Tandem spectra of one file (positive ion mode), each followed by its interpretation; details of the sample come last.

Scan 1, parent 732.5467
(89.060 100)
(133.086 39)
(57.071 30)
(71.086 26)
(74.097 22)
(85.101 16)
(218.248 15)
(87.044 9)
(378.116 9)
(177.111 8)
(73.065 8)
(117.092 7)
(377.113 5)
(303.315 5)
Composition C36H78NO13+; not identified further. Likely class: Organooxygen compounds. Eluted at 570 s.
Peaks:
  57.071: C4H9+
  71.086: C5H11+
  73.065: C4H9O+
  85.101: C6H13+
  87.044: C4H7O2+
  89.060: C4H9O2+
  117.092: C6H13O2+
  133.086: C6H13O3+

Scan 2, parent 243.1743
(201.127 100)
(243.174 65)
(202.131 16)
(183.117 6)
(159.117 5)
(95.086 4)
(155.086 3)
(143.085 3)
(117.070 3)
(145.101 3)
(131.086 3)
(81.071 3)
Likely formula C17H22O ([M+H]+, ion C17H23O+). Eluted at 571 s.
Peaks:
  159.117: C12H15+ (C5H8O lost)
  183.117: C14H15+ (C3H8O lost)
  201.127: C14H17O+ (C3H6 lost)
  243.174: C17H23O+ precursor

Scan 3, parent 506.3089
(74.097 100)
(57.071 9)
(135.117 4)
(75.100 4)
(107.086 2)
C30H38F2N5+ fits the precursor and fragments; [M+H]+ of C30H37F2N5. Structure not assigned. Eluted at 571 s.
Peaks:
  57.071: C4H9+
  74.097: C4H12N+

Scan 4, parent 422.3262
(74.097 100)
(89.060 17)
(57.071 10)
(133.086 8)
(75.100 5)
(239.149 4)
Composition C25H44NO4+; not identified further. Eluted at 574 s.
Peaks:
  57.071: C4H9+

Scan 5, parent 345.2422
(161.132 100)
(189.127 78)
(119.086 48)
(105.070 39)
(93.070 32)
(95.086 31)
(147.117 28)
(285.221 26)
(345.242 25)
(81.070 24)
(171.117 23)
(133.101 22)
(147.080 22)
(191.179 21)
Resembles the [M+H-H2O]+ spectrum of FA 20:4;O (m/z 303.2319); the precursor differs by +C2H2O. 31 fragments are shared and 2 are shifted. That gives C22H33O3+. The formula is firmer than the structure. Eluted at 575 s.
Peaks:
  81.070: C6H9+
  93.070: C7H9+
  95.086: C7H11+
  105.070: C8H9+
  119.086: C9H11+
  133.101: C10H13+
  147.080: C10H11O+ (C12H22O2 lost)
  147.117: C11H15+ (C11H18O3 lost)
  161.132: C12H17+ (C10H16O3 lost)
  171.117: C13H15+ (C9H18O3 lost)
  189.127: C13H17O+ (C9H16O2 lost)
  345.242: C22H33O3+ precursor

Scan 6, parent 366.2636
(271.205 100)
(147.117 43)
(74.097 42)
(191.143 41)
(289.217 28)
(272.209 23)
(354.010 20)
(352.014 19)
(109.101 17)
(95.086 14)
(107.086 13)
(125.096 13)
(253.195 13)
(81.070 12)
Composition C21H36NO4+; not identified further. Eluted at 576 s.
Peaks:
  81.070: C6H9+
  95.086: C7H11+
  107.086: C8H11+
  109.101: C8H13+
  125.096: C8H13O+
  147.117: C11H15+
  191.143: C13H19O+ (C8H17NO3 lost)
  271.205: C19H27O+ (C2H9NO3 lost)
  289.217: C19H29O2+ (C2H7NO2 lost)

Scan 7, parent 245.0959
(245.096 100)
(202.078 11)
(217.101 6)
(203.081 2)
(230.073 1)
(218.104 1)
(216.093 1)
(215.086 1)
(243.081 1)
Composition C18H13O+; not identified further. Eluted at 576 s.
Peaks:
  202.078: C16H10+•
  215.086: C17H11+ (CH2O lost)
  217.101: C17H13+ (CO lost)
  230.073: C17H10O+•
  245.096: C18H13O+ precursor

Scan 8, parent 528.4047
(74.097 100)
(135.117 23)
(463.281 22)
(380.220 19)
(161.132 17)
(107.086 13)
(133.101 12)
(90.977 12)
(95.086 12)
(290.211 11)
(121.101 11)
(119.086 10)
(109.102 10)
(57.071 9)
Composition C33H54NO4+; not identified further. Eluted at 577 s.
Peaks:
  57.071: C4H9+
  95.086: C7H11+
  107.086: C8H11+
  109.102: C8H13+
  119.086: C9H11+
  121.101: C9H13+
  133.101: C10H13+
  135.117: C10H15+
  161.132: C12H17+
  290.211: C18H28NO2+

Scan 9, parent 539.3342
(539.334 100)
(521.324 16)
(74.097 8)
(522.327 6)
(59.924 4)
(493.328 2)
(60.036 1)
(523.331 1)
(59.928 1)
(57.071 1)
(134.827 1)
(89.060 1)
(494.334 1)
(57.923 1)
Likely formula C31H48O6 ([M+Na]+, ion C31H48NaO6+). Eluted at 577 s.
Peaks:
  57.071: C4H9+
  493.328: C30H46NaO4+ (CH2O2 lost)
  521.324: C31H46NaO5+ (H2O lost)
  539.334: C31H48NaO6+ precursor

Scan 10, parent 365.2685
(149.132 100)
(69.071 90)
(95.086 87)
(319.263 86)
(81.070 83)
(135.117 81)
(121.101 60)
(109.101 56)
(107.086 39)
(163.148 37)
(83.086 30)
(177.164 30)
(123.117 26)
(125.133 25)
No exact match. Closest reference: Imbricatolic Acid, C=C1CCC2C(C)(C(=O)O)CCCC2(C)C1CCC(C)CCO ([M+H]+ 323.2581), shifted by +42.0106 (+C2H2O). (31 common, 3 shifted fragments) Likely C22H36O4, observed as [M+H]+. The scaffold is a hypothesis. Eluted at 578 s.
Peaks:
  81.070: C6H9+
  83.086: C6H11+
  95.086: C7H11+
  107.086: C8H11+
  109.101: C8H13+
  121.101: C9H13+
  123.117: C9H15+
  135.117: C10H15+
  149.132: C11H17+
  163.148: C12H19+
  177.164: C13H21+ (C9H16O4 lost)
  319.263: C21H35O2+ (CH2O2 lost)

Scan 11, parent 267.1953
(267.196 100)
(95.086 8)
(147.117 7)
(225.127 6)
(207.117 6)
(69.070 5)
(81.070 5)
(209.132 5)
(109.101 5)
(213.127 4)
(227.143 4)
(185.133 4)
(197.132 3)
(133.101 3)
Composition C16H27O3+; not identified further. Eluted at 578 s.
Peaks:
  69.070: C5H9+ (C11H18O3 lost)
  81.070: C6H9+ (C10H18O3 lost)
  95.086: C7H11+ (C9H16O3 lost)
  109.101: C8H13+ (C8H14O3 lost)
  133.101: C10H13+ (C6H14O3 lost)
  147.117: C11H15+ (C5H12O3 lost)
  185.133: C14H17+ (C2H10O3 lost)
  197.132: C15H17+ (CH10O3 lost)
  267.196: C16H27O3+ precursor

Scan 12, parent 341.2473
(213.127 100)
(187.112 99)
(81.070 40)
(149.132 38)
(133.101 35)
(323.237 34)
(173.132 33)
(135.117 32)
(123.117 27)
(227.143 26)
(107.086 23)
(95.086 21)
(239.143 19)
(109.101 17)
Composition C23H33O2+; not identified further. Eluted at 579 s.
Peaks:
  81.070: C6H9+
  95.086: C7H11+
  107.086: C8H11+
  109.101: C8H13+
  123.117: C9H15+
  133.101: C10H13+
  135.117: C10H15+
  149.132: C11H17+ (C12H16O2 lost)
  173.132: C13H17+ (C10H16O2 lost)
  187.112: C13H15O+ (C10H18O lost)
  213.127: C15H17O+ (C8H16O lost)
  227.143: C16H19O+ (C7H14O lost)
  239.143: C17H19O+ (C6H14O lost)
  323.237: C23H31O+ (H2O lost)

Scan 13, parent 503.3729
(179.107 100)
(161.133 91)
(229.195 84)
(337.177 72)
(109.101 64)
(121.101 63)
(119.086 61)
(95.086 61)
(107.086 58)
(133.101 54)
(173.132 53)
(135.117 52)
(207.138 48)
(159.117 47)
Composition C31H51O5+; not identified further. Eluted at 579 s.
Peaks:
  95.086: C7H11+
  107.086: C8H11+
  109.101: C8H13+
  119.086: C9H11+
  121.101: C9H13+
  133.101: C10H13+
  135.117: C10H15+
  159.117: C12H15+
  161.133: C12H17+
  173.132: C13H17+
  179.107: C11H15O2+
  207.138: C13H19O2+
  229.195: C17H25+

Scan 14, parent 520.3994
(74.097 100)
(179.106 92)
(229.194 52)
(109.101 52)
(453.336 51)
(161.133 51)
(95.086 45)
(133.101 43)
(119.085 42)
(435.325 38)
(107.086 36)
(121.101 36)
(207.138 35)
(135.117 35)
Composition C31H54NO5+; not identified further. Eluted at 580 s.
Peaks:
  95.086: C7H11+
  107.086: C8H11+
  109.101: C8H13+
  119.085: C9H11+
  121.101: C9H13+
  133.101: C10H13+
  135.117: C10H15+
  161.133: C12H17+
  179.106: C11H15O2+
  207.138: C13H19O2+

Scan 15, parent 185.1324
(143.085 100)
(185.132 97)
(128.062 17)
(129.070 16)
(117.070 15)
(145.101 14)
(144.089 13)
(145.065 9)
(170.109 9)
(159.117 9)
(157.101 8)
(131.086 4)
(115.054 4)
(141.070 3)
Composition C14H17+; not identified further. Eluted at 580 s.
Peaks:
  117.070: C9H9+ (C5H8 lost)
  128.062: C10H8+•
  129.070: C10H9+ (C4H8 lost)
  131.086: C10H11+ (C4H6 lost)
  143.085: C11H11+ (C3H6 lost)
  145.101: C11H13+ (C3H4 lost)
  157.101: C12H13+ (C2H4 lost)
  159.117: C12H15+ (C2H2 lost)
  185.132: C14H17+ precursor

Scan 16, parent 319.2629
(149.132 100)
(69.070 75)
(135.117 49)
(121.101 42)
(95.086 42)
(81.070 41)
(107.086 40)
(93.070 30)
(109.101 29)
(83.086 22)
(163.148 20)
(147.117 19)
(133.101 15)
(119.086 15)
Composition C21H35O2+; not identified further. Eluted at 581 s.
Peaks:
  69.070: C5H9+
  81.070: C6H9+
  83.086: C6H11+
  93.070: C7H9+
  95.086: C7H11+
  107.086: C8H11+
  109.101: C8H13+
  119.086: C9H11+
  121.101: C9H13+ (C12H22O2 lost)
  133.101: C10H13+ (C11H22O2 lost)
  135.117: C10H15+ (C11H20O2 lost)
  147.117: C11H15+ (C10H20O2 lost)
  149.132: C11H17+ (C10H18O2 lost)
  163.148: C12H19+ (C9H16O2 lost)

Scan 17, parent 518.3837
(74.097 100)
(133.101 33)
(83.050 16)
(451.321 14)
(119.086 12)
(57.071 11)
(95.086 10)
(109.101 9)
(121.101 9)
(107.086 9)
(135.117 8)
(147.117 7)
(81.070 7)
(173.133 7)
Ion formula probably C31H52NO5+. Eluted at 582 s.
Peaks:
  57.071: C4H9+
  74.097: C4H12N+
  81.070: C6H9+
  83.050: C5H7O+
  95.086: C7H11+
  107.086: C8H11+
  109.101: C8H13+
  119.086: C9H11+
  121.101: C9H13+
  133.101: C10H13+
  135.117: C10H15+
  147.117: C11H15+
  173.133: C13H17+
  451.321: C30H43O3+ (CH9NO2 lost)

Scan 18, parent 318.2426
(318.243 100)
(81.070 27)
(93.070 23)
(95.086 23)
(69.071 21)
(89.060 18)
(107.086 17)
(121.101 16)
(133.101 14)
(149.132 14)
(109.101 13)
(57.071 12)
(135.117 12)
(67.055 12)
Composition C20H32NO2+; not identified further. Eluted at 584 s.
Peaks:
  57.071: C4H9+
  67.055: C5H7+
  69.071: C5H9+
  81.070: C6H9+
  93.070: C7H9+
  95.086: C7H11+
  107.086: C8H11+
  109.101: C8H13+
  121.101: C9H13+ (C11H19NO2 lost)
  133.101: C10H13+ (C10H19NO2 lost)
  135.117: C10H15+ (C10H17NO2 lost)
  149.132: C11H17+ (C9H15NO2 lost)
  318.243: C20H32NO2+ precursor

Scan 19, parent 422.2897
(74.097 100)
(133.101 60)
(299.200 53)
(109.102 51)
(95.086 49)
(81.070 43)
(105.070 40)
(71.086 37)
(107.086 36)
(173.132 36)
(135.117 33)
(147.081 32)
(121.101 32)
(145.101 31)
Composition C24H40NO5+; not identified further. Eluted at 584 s.
Peaks:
  71.086: C5H11+
  81.070: C6H9+
  95.086: C7H11+
  105.070: C8H9+
  107.086: C8H11+
  109.102: C8H13+
  121.101: C9H13+
  133.101: C10H13+
  135.117: C10H15+
  145.101: C11H13+
  147.081: C10H11O+
  173.132: C13H17+

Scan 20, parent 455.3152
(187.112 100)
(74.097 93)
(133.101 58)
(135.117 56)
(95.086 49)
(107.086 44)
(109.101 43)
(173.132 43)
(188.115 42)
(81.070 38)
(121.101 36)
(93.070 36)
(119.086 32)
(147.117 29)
Composition C29H43O4+; not identified further. Eluted at 585 s.
Peaks:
  81.070: C6H9+
  93.070: C7H9+
  95.086: C7H11+
  107.086: C8H11+
  109.101: C8H13+
  119.086: C9H11+
  121.101: C9H13+
  133.101: C10H13+
  135.117: C10H15+
  147.117: C11H15+
  173.132: C13H17+
  187.112: C13H15O+

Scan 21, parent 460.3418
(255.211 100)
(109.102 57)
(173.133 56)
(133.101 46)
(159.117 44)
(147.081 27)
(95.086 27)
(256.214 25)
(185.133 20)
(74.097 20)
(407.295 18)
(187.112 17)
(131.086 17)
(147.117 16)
Composition C28H46NO4+; not identified further. Eluted at 586 s.
Peaks:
  95.086: C7H11+
  109.102: C8H13+
  131.086: C10H11+
  133.101: C10H13+
  147.081: C10H11O+
  147.117: C11H15+
  159.117: C12H15+
  173.133: C13H17+
  185.133: C14H17+
  187.112: C13H15O+
  255.211: C19H27+
  407.295: C28H39O2+ (2 H2O + NH3 lost)

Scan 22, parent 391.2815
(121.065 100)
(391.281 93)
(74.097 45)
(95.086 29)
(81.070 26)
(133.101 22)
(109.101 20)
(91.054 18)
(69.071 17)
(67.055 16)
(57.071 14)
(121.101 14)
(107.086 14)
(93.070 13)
Composition C22H40NaO4+; not identified further. This ion alone may not settle the call. Eluted at 587 s.
Peaks:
  57.071: C4H9+
  67.055: C5H7+
  69.071: C5H9+
  81.070: C6H9+
  91.054: C7H7+
  93.070: C7H9+
  95.086: C7H11+
  107.086: C8H11+
  109.101: C8H13+
  121.065: C8H9O+
  121.101: C9H13+
  133.101: C10H13+
  391.281: C22H40NaO4+ precursor

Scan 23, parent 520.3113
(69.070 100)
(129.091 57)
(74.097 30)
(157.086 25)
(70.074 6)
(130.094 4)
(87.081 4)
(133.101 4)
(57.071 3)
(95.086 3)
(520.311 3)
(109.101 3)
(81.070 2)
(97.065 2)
Composition C25H46NO10+; not identified further. Eluted at 587 s.
Peaks:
  69.070: C5H9+
  129.091: C7H13O2+
  157.086: C8H13O3+
  520.311: C25H46NO10+ precursor

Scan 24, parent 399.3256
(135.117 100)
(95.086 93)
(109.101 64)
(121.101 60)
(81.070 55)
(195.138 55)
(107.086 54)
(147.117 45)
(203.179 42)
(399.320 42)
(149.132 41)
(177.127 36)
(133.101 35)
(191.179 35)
Composition C27H43O2+; not identified further. Likely class: Steroids and steroid derivatives. Eluted at 589 s.
Possible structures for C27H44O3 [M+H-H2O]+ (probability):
  3-Epicabraleahydroxylactone, CC1(C2CCC3(C)C2CCC2C4(C)CCC(O)C(C)(C)C4CCC23C)CCC(=O)O1, p=0.19
  other, p=0.81
Peaks:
  81.070: C6H9+
  95.086: C7H11+
  107.086: C8H11+
  109.101: C8H13+
  121.101: C9H13+
  133.101: C10H13+
  135.117: C10H15+
  147.117: C11H15+
  149.132: C11H17+
  177.127: C12H17O+
  191.179: C14H23+
  195.138: C12H19O2+
  203.179: C15H23+ (C12H20O2 lost)

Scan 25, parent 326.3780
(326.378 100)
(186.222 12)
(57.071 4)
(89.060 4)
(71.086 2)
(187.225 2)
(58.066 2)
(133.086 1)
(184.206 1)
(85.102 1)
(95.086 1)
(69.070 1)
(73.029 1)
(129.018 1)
Didecyl-dimethylammonium, CCCCCCCCCC[N+](C)(C)CCCCCCCCCC or a close isomer (C22H48N, [M]+). Eluted at 589 s.
Possible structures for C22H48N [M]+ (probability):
  Didecyl-dimethylammonium, CCCCCCCCCC[N+](C)(C)CCCCCCCCCC, p=0.92
  other, p=0.08
Peaks:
  57.071: C4H9+
  58.066: C3H8N+
  69.070: C5H9+
  71.086: C5H11+
  85.102: C6H13+
  184.206: C12H26N+ (C10H22 lost)
  186.222: C12H28N+ (C10H20 lost)
  326.378: C22H48N+ precursor

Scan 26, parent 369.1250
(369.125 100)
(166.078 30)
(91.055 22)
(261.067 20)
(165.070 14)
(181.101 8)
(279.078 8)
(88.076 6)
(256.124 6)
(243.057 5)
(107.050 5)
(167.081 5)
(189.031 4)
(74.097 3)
Likely formula C21H21O4P ([M+H]+, ion C21H22O4P+). Eluted at 591 s.
Peaks:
  91.055: C7H7+
  107.050: C7H7O+
  165.070: C13H9+
  166.078: C13H10+•
  181.101: C14H13+ (C7H9O4P lost)
  189.031: C7H10O4P+ (C14H12 lost)
  256.124: C20H16+•
  261.067: C14H14O3P+ (C7H8O lost)
  369.125: C21H22O4P+ precursor

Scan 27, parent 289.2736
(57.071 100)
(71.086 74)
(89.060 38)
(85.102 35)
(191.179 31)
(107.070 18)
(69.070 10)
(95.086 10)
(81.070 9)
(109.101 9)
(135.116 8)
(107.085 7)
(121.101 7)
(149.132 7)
Likely formula C17H36O3 ([M+H]+, ion C17H37O3+). Eluted at 592 s.
Possible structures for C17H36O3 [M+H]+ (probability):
  2-(2-tridecoxyethoxy)ethanol, CCCCCCCCCCCCCOCCOCCO, p=0.30
  2-[2-(11-methyldodecoxy)ethoxy]ethanol, CC(C)CCCCCCCCCCOCCOCCO, p=0.04
  other, p=0.66
Peaks:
  57.071: C4H9+
  69.070: C5H9+
  71.086: C5H11+
  81.070: C6H9+
  85.102: C6H13+
  95.086: C7H11+ (C10H26O3 lost)
  107.070: C4H11O3+ (C13H26 lost)
  107.085: C8H11+ (C9H26O3 lost)
  109.101: C8H13+ (C9H24O3 lost)
  121.101: C9H13+ (C8H24O3 lost)
  135.116: C10H15+ (C7H22O3 lost)
  149.132: C11H17+ (C6H20O3 lost)
  191.179: C14H23+ (C3H14O3 lost)

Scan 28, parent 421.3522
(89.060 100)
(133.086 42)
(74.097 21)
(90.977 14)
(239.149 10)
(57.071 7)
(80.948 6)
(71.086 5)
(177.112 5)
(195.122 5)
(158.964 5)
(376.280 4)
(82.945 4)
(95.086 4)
Likely formula C23H48O6 ([M+H]+, ion C23H49O6+). Eluted at 594 s.
Possible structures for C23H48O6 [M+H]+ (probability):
  2-[2-[2-[2-(2-tridecoxyethoxy)ethoxy]ethoxy]ethoxy]ethanol, CCCCCCCCCCCCCOCCOCCOCCOCCOCCO, p=0.48
  other, p=0.52
Peaks:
  57.071: C4H9+
  71.086: C5H11+
  195.122: C8H19O5+
  239.149: C10H23O6+ (C13H26 lost)

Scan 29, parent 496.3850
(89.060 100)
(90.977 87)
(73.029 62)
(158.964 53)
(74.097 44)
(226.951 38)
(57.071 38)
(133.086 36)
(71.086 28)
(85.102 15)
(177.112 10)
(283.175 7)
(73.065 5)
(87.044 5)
Composition C25H54NO8+; not identified further. Eluted at 603 s.
Peaks:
  57.071: C4H9+
  71.086: C5H11+
  73.029: C3H5O2+
  73.065: C4H9O+
  85.102: C6H13+
  87.044: C4H7O2+
  89.060: C4H9O2+
  133.086: C6H13O3+
  177.112: C8H17O4+

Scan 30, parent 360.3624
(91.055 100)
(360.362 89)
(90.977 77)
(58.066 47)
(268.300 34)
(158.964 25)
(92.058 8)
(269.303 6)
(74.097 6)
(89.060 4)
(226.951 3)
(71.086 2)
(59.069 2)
Cetalkonium, CCCCCCCCCCCCCCCC[N+](C)(C)Cc1ccccc1 or a close isomer (C25H46N, [M]+). Eluted at 605 s.
Possible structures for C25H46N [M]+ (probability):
  Cetalkonium, CCCCCCCCCCCCCCCC[N+](C)(C)Cc1ccccc1, p=0.48
  other, p=0.52
Peaks:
  58.066: C3H8N+
  74.097: C4H12N+
  91.055: C7H7+
  268.300: C18H38N+ (C7H8 lost)
  360.362: C25H46N+ precursor

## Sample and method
Source given for the study: environmental samples
Acquired on: Q Exactive HF
Preparation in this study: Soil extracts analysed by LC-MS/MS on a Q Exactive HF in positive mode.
Material: forest soil
Method: positive mode LC-MS/MS, Q Exactive HF
Setting: forest
Project: Tuebingen Forest Soil Meta-Metabolome
